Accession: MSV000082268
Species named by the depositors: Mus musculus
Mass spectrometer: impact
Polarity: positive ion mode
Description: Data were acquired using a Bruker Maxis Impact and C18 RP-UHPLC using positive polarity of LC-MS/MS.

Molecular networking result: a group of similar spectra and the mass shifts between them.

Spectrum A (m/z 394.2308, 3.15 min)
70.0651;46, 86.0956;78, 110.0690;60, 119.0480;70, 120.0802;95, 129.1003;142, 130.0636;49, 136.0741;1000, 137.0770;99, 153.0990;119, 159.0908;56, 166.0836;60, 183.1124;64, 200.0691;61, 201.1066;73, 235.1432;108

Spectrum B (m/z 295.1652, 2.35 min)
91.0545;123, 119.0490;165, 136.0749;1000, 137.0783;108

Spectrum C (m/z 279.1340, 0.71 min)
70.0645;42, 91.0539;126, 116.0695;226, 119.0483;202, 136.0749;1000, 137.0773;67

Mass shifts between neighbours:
C to B: +16.0312, +CH4
B to A: +99.0656, +C5H9NO

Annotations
C: Putatively tyrosyl-proline (C14H18N2O4, [M+H]+): NC(Cc1ccc(O)cc1)C(=O)N1CCCC1C(=O)O. Class: Organic acids and derivatives / Carboxylic acids and derivatives.
B: Peaks explained: 136.0749 C8H10NO+, 119.0490 C8H7O+, 91.0545 C7H7+. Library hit: H-Tyr-Leu-OH; C15H22N2O4; [M+H]+; CC(C)CC(NC(=O)C(N)Cc1ccc(O)cc1)C(=O)O. Ambiguous: H-Tyr-Ile-OH (CCC(C)C(NC(=O)C(N)Cc1ccc(O)cc1)C(=O)O) fits too. Class: Organic acids and derivatives / Carboxylic acids and derivatives.
A: Likely formula C20H31N3O5 ([M+H]+, ion C20H32N3O5+).
